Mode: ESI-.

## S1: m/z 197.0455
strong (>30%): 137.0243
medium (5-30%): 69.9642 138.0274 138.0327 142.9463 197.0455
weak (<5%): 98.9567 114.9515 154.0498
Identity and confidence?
The ion is C9H9O5-.
Peak formulas, by exact mass: 197.0455 C9H9O5- (precursor) | 138.0327 C7H6O3-• | 137.0243 C7H5O3- (C2H4O2 lost)

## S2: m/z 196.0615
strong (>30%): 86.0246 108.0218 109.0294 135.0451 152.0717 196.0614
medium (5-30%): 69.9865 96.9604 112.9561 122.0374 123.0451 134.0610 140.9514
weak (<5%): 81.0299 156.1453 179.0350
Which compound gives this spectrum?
Likely formula C9H11NO4 ([M-H]-, ion C9H10NO4-).
Candidates for C9H11NO4 [M-H]-, with the chance of each: NC(Cc1cc(O)ccc1O)C(=O)O (0.15) | NC(CC1=CC(=O)C(O)=CC1)C(=O)O (0.08) | NC(CC1C=CC(O)=CC1=O)C(=O)O (0.05) | 3-amino-2-(2,3-dihydroxyphenyl)propanoic acid, NCC(C(=O)O)c1cccc(O)c1O (0.05) | NC(Cc1cccc(O)c1O)C(=O)O (0.04) | other (0.63)
Peak formulas, by exact mass: 196.0614 C9H10NO4- (precursor) | 179.0350 C9H7O4- (NH3 lost) | 152.0717 C8H10NO2- (CO2 lost) | 135.0451 C8H7O2- (CH3NO2 lost) | 134.0610 C8H8NO- (CH2O3 lost) | 123.0451 C7H7O2- (C2H3NO2 lost) | 122.0374 C7H6O2-• | 109.0294 C6H5O2- (C3H5NO2 lost) | 108.0218 C6H4O2-• | 86.0246 C3H4NO2-

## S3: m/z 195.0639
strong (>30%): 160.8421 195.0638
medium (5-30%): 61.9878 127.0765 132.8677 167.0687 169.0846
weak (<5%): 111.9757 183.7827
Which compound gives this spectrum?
Not annotated.

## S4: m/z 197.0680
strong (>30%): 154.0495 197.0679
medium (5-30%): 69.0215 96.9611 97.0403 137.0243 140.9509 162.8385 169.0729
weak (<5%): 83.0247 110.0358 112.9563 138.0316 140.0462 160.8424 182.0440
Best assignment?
Likely formula C7H10N4O3 ([M-H]-, ion C7H9N4O3-).
Candidates for C7H10N4O3 [M-H]-, with the chance of each: 6-Amino-5-formamido-1,3-dimethyluracil, Cn1c(N)c(NC=O)c(=O)n(C)c1=O (0.06) | CN(C=O)c1c(N)[nH]c(=O)n(C)c1=O (0.05) | CNc1[nH]c(=O)[nH]c(=O)c1N(C)C=O (0.03) | other (0.86)
Peak formulas, by exact mass: 197.0679 C7H9N4O3- (precursor) | 169.0729 C6H9N4O2- (CO lost) | 154.0495 C5H6N4O2-• | 110.0358 C4H4N3O- (C3H5NO2 lost) | 97.0403 C4H5N2O- | 83.0247 C3H3N2O-

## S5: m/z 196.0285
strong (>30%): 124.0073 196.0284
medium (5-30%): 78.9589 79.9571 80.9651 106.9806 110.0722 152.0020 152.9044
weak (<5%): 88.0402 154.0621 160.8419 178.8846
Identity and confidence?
Likely formula C5H11NO5S ([M-H]-, ion C5H10NO5S-). Likely class: Organic sulfonic acids and derivatives.
Candidates for C5H11NO5S [M-H]-, with the chance of each: 2-(2-hydroxypropanoylamino)ethanesulfonic acid, CC(O)C(=O)NCCS(=O)(=O)O (in silico) (0.23) | other (0.77)
Peak formulas, by exact mass: 196.0284 C5H10NO5S- (precursor) | 152.0020 C3H6NO4S- (C2H4O lost) | 124.0073 C2H6NO3S- (C3H4O2 lost) | 106.9806 C2H3O3S- (C3H7NO2 lost) | 88.0402 C3H6NO2- | 80.9651 HO3S-
